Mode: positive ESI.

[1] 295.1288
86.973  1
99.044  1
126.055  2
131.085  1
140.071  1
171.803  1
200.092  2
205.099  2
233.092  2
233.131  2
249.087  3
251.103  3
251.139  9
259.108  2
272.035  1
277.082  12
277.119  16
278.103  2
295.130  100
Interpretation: The ion is C14H19N2O5+. RT = 1.0 min.
Peak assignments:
- 295.130: C14H19N2O5+ precursor
- 278.103: C14H16NO5+ (NH3 lost)
- 277.119: C14H17N2O4+ (H2O lost)
- 259.108: C14H15N2O3+ (2 H2O lost)
- 251.139: C13H19N2O3+ (CO2 lost)
- 251.103: C12H15N2O4+ (C2H4O lost)
- 249.087: C12H13N2O4+ (C2H6O lost)
- 233.092: C12H13N2O3+ (C2H6O2 lost)
- 205.099: C11H13N2O2+ (C3H6O3 lost)
- 200.092: C9H14NO4+ (C5H5NO lost)
- 140.071: C7H10NO2+ (C7H9NO3 lost)
- 126.055: C6H8NO2+ (C8H11NO3 lost)
- 99.044: C5H7O2+ (C9H12N2O3 lost)

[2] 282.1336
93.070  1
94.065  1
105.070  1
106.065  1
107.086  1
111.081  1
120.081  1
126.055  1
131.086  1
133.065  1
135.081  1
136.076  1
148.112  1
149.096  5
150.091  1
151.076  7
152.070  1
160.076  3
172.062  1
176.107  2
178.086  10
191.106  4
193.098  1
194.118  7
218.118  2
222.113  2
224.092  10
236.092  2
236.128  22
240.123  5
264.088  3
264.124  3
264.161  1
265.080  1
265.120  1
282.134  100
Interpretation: C14H20NO5+; most likely C14H19NO5 as [M+H]+. No structure assigned. Class: Carboxylic acids and derivatives. RT = 1.0 min.
Peak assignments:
- 282.134: C14H20NO5+ precursor
- 264.124: C14H18NO4+ (H2O lost)
- 240.123: C12H18NO4+ (C2H2O lost)
- 236.128: C13H18NO3+ (CH2O2 lost)
- 236.092: C12H14NO4+ (C2H6O lost)
- 224.092: C11H14NO4+ (C3H6O lost)
- 222.113: C12H16NO3+ (C2H4O2 lost)
- 218.118: C13H16NO2+ (CH2O2 + H2O lost)
- 194.118: C11H16NO2+ (C3H4O3 lost)
- 191.106: C12H15O2+ (C2H5NO3 lost)
- 178.086: C10H12NO2+ (C4H8O3 lost)
- 176.107: C11H14NO+ (C3H6O4 lost)
- 160.076: C10H10NO+ (C4H10O4 lost)
- 151.076: C9H11O2+ (C5H9NO3 lost)
- 150.091: C9H12NO+ (C5H8O4 lost)
- 149.096: C10H13O+ (C4H7NO4 lost)
- 131.086: C10H11+ (C4H9NO5 lost)
- 105.070: C8H9+ (C6H11NO5 lost)
- 94.065: C6H8N+ (C8H12O5 lost)
Candidates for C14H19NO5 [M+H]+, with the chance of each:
- CC(=O)C=CC=C(C)C1CNC(C(=O)O)C1CC(=O)O (in silico) 0.22
- other 0.78

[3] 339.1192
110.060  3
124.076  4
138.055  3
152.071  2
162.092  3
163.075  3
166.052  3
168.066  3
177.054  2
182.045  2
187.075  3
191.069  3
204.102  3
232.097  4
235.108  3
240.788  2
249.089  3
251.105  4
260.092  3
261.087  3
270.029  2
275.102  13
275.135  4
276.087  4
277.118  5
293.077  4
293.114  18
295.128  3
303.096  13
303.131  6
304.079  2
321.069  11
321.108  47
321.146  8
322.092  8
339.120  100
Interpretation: C15H19N2O7+; most likely C15H18N2O7 as [M+H]+. No structure assigned. RT = 1.0 min.
Peak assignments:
- 339.120: C15H19N2O7+ precursor
- 322.092: C15H16NO7+ (NH3 lost)
- 321.108: C15H17N2O6+ (H2O lost)
- 295.128: C14H19N2O5+ (CO2 lost)
- 293.114: C14H17N2O5+ (CH2O2 lost)
- 293.077: C13H13N2O6+ (C2H6O lost)
- 277.118: C14H17N2O4+ (CH2O3 lost)
- 276.087: C14H14NO5+ (CH5NO2 lost)
- 275.102: C14H15N2O4+ (CH2O2 + H2O lost)
- 261.087: C13H13N2O4+ (C2H6O3 lost)
- 260.092: C14H14NO4+ (CH5NO3 lost)
- 249.089: C12H13N2O4+ (C3H6O3 lost)
- 235.108: C12H15N2O3+ (C3H4O4 lost)
- 232.097: C13H14NO3+ (C2H5NO4 lost)
- 204.102: C12H14NO2+ (C3H5NO5 lost)
- 187.075: C12H11O2+ (C3H8N2O5 lost)
- 182.045: C8H8NO4+ (C7H11NO3 lost)
- 168.066: C8H10NO3+ (C7H9NO4 lost)
- 163.075: C10H11O2+ (C5H8N2O5 lost)
- 162.092: C10H12NO+ (C5H7NO6 lost)
- 152.071: C8H10NO2+ (C7H9NO5 lost)
- 138.055: C7H8NO2+
- 124.076: C7H10NO+
- 110.060: C6H8NO+

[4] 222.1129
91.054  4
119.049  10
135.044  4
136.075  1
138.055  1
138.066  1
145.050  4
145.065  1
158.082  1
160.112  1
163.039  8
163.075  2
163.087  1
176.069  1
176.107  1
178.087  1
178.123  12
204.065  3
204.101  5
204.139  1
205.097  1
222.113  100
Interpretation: The ion is C12H16NO3+. RT = 1.1 min.
Peak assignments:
- 222.113: C12H16NO3+ precursor
- 204.101: C12H14NO2+ (H2O lost)
- 178.123: C11H16NO+ (CO2 lost)
- 178.087: C10H12NO2+ (C2H4O lost)
- 176.107: C11H14NO+ (CH2O2 lost)
- 163.039: C9H7O3+ (C3H9N lost)
- 160.112: C11H14N+ (CH2O3 lost)
- 158.082: C7H12NO3+ (C5H4 lost)
- 145.065: C10H9O+ (C2H7NO2 lost)
- 138.055: C7H8NO2+ (C5H8O lost)
- 136.075: C8H10NO+ (C4H6O2 lost)
- 135.044: C8H7O2+ (C4H9NO lost)
- 119.049: C8H7O+ (C4H9NO2 lost)
- 91.054: C7H7+ (C5H9NO3 lost)

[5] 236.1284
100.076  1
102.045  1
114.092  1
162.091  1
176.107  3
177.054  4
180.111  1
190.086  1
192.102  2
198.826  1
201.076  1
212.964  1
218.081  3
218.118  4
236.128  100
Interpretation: The ion is C13H18NO3+. RT = 1.1 min.
Peak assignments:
- 236.128: C13H18NO3+ precursor
- 218.118: C13H16NO2+ (H2O lost)
- 192.102: C11H14NO2+ (C2H4O lost)
- 190.086: C11H12NO2+ (C2H6O lost)
- 177.054: C10H9O3+ (C3H9N lost)
- 176.107: C11H14NO+ (C2H4O2 lost)
- 162.091: C10H12NO+ (C3H6O2 lost)
- 114.092: C6H12NO+ (C7H6O2 lost)
- 100.076: C5H10NO+ (C8H8O2 lost)

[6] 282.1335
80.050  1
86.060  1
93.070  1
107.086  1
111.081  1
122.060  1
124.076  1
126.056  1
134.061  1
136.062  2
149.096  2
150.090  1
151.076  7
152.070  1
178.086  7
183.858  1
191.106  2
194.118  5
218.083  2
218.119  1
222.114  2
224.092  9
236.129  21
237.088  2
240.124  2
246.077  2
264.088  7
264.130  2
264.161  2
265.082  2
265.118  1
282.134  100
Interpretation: C14H20NO5+; most likely C14H19NO5 as [M+H]+. No structure assigned. RT = 1.1 min.
Peak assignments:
- 282.134: C14H20NO5+ precursor
- 240.124: C12H18NO4+ (C2H2O lost)
- 236.129: C13H18NO3+ (CH2O2 lost)
- 224.092: C11H14NO4+ (C3H6O lost)
- 218.119: C13H16NO2+ (CH2O2 + H2O lost)
- 194.118: C11H16NO2+ (C3H4O3 lost)
- 178.086: C10H12NO2+ (C4H8O3 lost)
- 151.076: C9H11O2+ (C5H9NO3 lost)
- 149.096: C10H13O+ (C4H7NO4 lost)
- 134.061: C8H8NO+ (C6H12O4 lost)
- 126.056: C6H8NO2+ (C8H12O3 lost)
- 124.076: C7H10NO+ (C7H10O4 lost)
- 122.060: C7H8NO+ (C7H12O4 lost)
- 111.081: C7H11O+ (C7H9NO4 lost)
- 107.086: C8H11+ (C6H9NO5 lost)
- 93.070: C7H9+ (C7H11NO5 lost)
- 86.060: C4H8NO+ (C10H12O4 lost)
- 80.050: C5H6N+
Candidates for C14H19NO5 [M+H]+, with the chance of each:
- CC(=O)C=CC=C(C)C1CNC(C(=O)O)C1CC(=O)O (in silico) 0.22
- other 0.78

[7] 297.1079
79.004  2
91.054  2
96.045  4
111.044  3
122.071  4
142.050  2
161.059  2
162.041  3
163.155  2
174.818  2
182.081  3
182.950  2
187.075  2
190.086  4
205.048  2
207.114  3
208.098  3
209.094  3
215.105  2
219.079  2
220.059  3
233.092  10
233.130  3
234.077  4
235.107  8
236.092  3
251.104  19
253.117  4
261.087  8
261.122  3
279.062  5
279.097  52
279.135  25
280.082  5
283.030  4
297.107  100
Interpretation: The ion is C13H17N2O6+. RT = 1.1 min.
Peak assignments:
- 297.107: C13H17N2O6+ precursor
- 280.082: C13H14NO6+ (NH3 lost)
- 279.097: C13H15N2O5+ (H2O lost)
- 261.087: C13H13N2O4+ (2 H2O lost)
- 251.104: C12H15N2O4+ (CH2O2 lost)
- 236.092: C12H14NO4+ (CH3NO2 lost)
- 235.107: C12H15N2O3+ (CH2O3 lost)
- 234.077: C12H12NO4+ (CH5NO2 lost)
- 233.092: C12H13N2O3+ (CH2O2 + H2O lost)
- 208.098: C11H14NO3+ (C2H3NO3 lost)
- 207.114: C11H15N2O2+ (C2H2O4 lost)
- 190.086: C11H12NO2+ (C2H5NO4 lost)
- 182.081: C9H12NO3+ (C4H5NO3 lost)
- 162.041: C5H8NO5+ (C8H9NO lost)
- 161.059: C10H9O2+ (C3H8N2O4 lost)
- 142.050: C6H8NO3+ (C7H9NO3 lost)
- 111.044: C6H7O2+ (C7H10N2O4 lost)
- 96.045: C5H6NO+
- 91.054: C7H7+

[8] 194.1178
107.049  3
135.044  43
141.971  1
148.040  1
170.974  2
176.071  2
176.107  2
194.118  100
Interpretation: The ion is C11H16NO2+. RT = 1.1 min.
Peak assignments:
- 194.118: C11H16NO2+ precursor
- 176.107: C11H14NO+ (H2O lost)
- 135.044: C8H7O2+ (C3H9N lost)
- 107.049: C7H7O+ (C4H9NO lost)

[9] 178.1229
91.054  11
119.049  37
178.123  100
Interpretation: The ion is C11H16NO+. RT = 1.1 min.
Peak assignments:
- 178.123: C11H16NO+ precursor
- 119.049: C8H7O+ (C3H9N lost)
- 91.054: C7H7+ (C4H9NO lost)

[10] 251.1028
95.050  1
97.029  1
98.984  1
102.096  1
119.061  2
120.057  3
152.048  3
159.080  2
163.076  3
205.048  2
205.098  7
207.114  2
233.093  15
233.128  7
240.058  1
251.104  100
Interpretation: The ion is C12H15N2O4+. RT = 1.2 min.
Peak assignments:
- 251.104: C12H15N2O4+ precursor
- 233.093: C12H13N2O3+ (H2O lost)
- 207.114: C11H15N2O2+ (CO2 lost)
- 205.098: C11H13N2O2+ (CH2O2 lost)
- 163.076: C10H11O2+ (C2H4N2O2 lost)
- 159.080: C11H11O+ (CH4N2O3 lost)
- 152.048: C8H8O3+•
- 120.057: C8H8O+•
- 119.061: C7H7N2+ (C5H8O4 lost)
- 97.029: C5H5O2+ (C7H10N2O2 lost)
- 95.050: C6H7O+ (C6H8N2O3 lost)

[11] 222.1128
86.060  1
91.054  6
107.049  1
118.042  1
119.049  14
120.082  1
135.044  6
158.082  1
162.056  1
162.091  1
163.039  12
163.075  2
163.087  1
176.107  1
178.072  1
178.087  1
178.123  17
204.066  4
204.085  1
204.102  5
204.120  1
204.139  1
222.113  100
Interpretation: The ion is C12H16NO3+. RT = 1.2 min.
Peak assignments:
- 222.113: C12H16NO3+ precursor
- 204.102: C12H14NO2+ (H2O lost)
- 178.123: C11H16NO+ (CO2 lost)
- 178.087: C10H12NO2+ (C2H4O lost)
- 176.107: C11H14NO+ (CH2O2 lost)
- 163.075: C10H11O2+ (C2H5NO lost)
- 163.039: C9H7O3+ (C3H9N lost)
- 162.091: C10H12NO+ (C2H4O2 lost)
- 135.044: C8H7O2+ (C4H9NO lost)
- 120.082: C8H10N+ (C4H6O3 lost)
- 119.049: C8H7O+ (C4H9NO2 lost)
- 107.049: C7H7O+ (C5H9NO2 lost)
- 91.054: C7H7+ (C5H9NO3 lost)

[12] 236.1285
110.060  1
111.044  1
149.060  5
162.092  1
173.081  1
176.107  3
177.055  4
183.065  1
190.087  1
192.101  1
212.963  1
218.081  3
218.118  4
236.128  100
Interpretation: C13H18NO3+; most likely C13H17NO3 as [M+H]+. No structure assigned. RT = 1.2 min.
Peak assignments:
- 236.128: C13H18NO3+ precursor
- 218.118: C13H16NO2+ (H2O lost)
- 190.087: C11H12NO2+ (C2H6O lost)
- 177.055: C10H9O3+ (C3H9N lost)
- 176.107: C11H14NO+ (C2H4O2 lost)
- 162.092: C10H12NO+ (C3H6O2 lost)
- 149.060: C9H9O2+ (C4H9NO lost)
- 111.044: C6H7O2+ (C7H11NO lost)
- 110.060: C6H8NO+ (C7H10O2 lost)

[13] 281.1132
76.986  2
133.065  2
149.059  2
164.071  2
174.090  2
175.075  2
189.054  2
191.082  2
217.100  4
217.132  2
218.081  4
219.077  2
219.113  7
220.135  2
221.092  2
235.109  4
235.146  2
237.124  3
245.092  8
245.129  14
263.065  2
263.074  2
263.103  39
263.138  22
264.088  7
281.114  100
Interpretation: The ion is C13H17N2O5+. RT = 1.2 min.
Peak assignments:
- 281.114: C13H17N2O5+ precursor
- 264.088: C13H14NO5+ (NH3 lost)
- 263.103: C13H15N2O4+ (H2O lost)
- 245.092: C13H13N2O3+ (2 H2O lost)
- 237.124: C12H17N2O3+ (CO2 lost)
- 235.109: C12H15N2O3+ (CH2O2 lost)
- 221.092: C11H13N2O3+ (C2H4O2 lost)
- 219.113: C12H15N2O2+ (CH2O3 lost)
- 219.077: C11H11N2O3+ (C2H6O2 lost)
- 218.081: C12H12NO3+ (CH5NO2 lost)
- 191.082: C10H11N2O2+ (C3H6O3 lost)
- 189.054: C11H9O3+ (C2H8N2O2 lost)
- 175.075: C11H11O2+ (C2H6N2O3 lost)
- 164.071: C9H10NO2+ (C4H7NO3 lost)
- 149.059: C9H9O2+ (C4H8N2O3 lost)
- 133.065: C9H9O+ (C4H8N2O4 lost)
- 76.986: CHO4+

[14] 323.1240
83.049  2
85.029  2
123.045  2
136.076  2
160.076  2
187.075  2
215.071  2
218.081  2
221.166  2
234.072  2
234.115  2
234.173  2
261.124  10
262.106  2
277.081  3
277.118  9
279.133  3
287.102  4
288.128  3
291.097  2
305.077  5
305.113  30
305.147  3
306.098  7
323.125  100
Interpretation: The ion is C15H19N2O6+. RT = 1.2 min.
Peak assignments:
- 323.125: C15H19N2O6+ precursor
- 306.098: C15H16NO6+ (NH3 lost)
- 305.113: C15H17N2O5+ (H2O lost)
- 291.097: C14H15N2O5+ (CH4O lost)
- 287.102: C15H15N2O4+ (2 H2O lost)
- 279.133: C14H19N2O4+ (CO2 lost)
- 277.118: C14H17N2O4+ (CH2O2 lost)
- 261.124: C14H17N2O3+ (CH2O3 lost)
- 218.081: C12H12NO3+ (C3H7NO3 lost)
- 215.071: C13H11O3+ (C2H8N2O3 lost)
- 187.075: C12H11O2+ (C3H8N2O4 lost)
- 160.076: C10H10NO+ (C5H9NO5 lost)
- 136.076: C8H10NO+ (C7H9NO5 lost)
- 123.045: C7H7O2+
- 85.029: C4H5O2+
- 83.049: C5H7O+

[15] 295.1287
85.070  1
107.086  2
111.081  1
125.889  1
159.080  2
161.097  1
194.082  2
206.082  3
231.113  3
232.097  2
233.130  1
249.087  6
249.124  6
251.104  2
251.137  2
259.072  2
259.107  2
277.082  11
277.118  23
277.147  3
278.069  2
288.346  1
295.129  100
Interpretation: The ion is C14H19N2O5+. RT = 1.2 min.
Peak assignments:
- 295.129: C14H19N2O5+ precursor
- 277.118: C14H17N2O4+ (H2O lost)
- 249.124: C13H17N2O3+ (CH2O2 lost)
- 249.087: C12H13N2O4+ (C2H6O lost)
- 233.130: C13H17N2O2+ (CH2O3 lost)
- 232.097: C13H14NO3+ (CH5NO2 lost)
- 231.113: C13H15N2O2+ (CH2O2 + H2O lost)
- 206.082: C11H12NO3+ (C3H7NO2 lost)
- 194.082: C10H12NO3+ (C4H7NO2 lost)
- 161.097: C11H13O+ (C3H6N2O4 lost)
- 159.080: C11H11O+ (C3H8N2O4 lost)
- 111.081: C7H11O+ (C7H8N2O4 lost)
- 107.086: C8H11+ (C6H8N2O5 lost)

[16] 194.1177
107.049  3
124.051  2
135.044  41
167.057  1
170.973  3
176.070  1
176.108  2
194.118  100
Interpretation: The ion is C11H16NO2+. RT = 1.2 min.
Peak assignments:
- 194.118: C11H16NO2+ precursor
- 176.108: C11H14NO+ (H2O lost)
- 135.044: C8H7O2+ (C3H9N lost)
- 107.049: C7H7O+ (C4H9NO lost)

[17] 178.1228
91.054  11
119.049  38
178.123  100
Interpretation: The ion is C11H16NO+. RT = 1.2 min.
Peak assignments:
- 178.123: C11H16NO+ precursor
- 119.049: C8H7O+ (C3H9N lost)
- 91.054: C7H7+ (C4H9NO lost)

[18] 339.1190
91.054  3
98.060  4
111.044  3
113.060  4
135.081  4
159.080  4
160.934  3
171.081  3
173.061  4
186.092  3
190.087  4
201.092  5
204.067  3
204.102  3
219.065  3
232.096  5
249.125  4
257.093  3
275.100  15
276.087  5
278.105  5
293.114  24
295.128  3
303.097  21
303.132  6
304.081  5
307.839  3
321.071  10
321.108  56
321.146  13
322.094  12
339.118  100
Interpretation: C15H19N2O7+; most likely C15H18N2O7 as [M+H]+. No structure assigned. Class: Carboxylic acids and derivatives. RT = 1.2 min.
Peak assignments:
- 339.118: C15H19N2O7+ precursor
- 322.094: C15H16NO7+ (NH3 lost)
- 321.108: C15H17N2O6+ (H2O lost)
- 304.081: C15H14NO6+ (H2O + NH3 lost)
- 303.097: C15H15N2O5+ (2 H2O lost)
- 293.114: C14H17N2O5+ (CH2O2 lost)
- 276.087: C14H14NO5+ (CH5NO2 lost)
- 275.100: C11H17NO7+•
- 257.093: C14H13N2O3+ (CH6O4 lost)
- 249.125: C13H17N2O3+ (C2H2O4 lost)
- 232.096: C13H14NO3+ (C2H5NO4 lost)
- 219.065: C12H11O4+ (C3H8N2O3 lost)
- 204.102: C12H14NO2+ (C3H5NO5 lost)
- 204.067: C11H10NO3+ (C4H9NO4 lost)
- 201.092: C13H13O2+ (C2H6N2O5 lost)
- 190.087: C11H12NO2+ (C4H7NO5 lost)
- 186.092: C12H12NO+ (C3H7NO6 lost)
- 171.081: C12H11O+ (C3H8N2O6 lost)
- 159.080: C11H11O+ (C4H8N2O6 lost)
- 135.081: C9H11O+
- 113.060: C6H9O2+
- 111.044: C6H7O2+
- 98.060: C5H8NO+
- 91.054: C7H7+

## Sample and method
Source given for the study: environmental samples
Instrument: Q-Exactive
Preparation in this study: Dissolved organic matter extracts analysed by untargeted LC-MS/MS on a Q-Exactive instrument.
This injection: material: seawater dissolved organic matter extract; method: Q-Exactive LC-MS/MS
Study: DOM Scripps Pier - 02162016
Tags: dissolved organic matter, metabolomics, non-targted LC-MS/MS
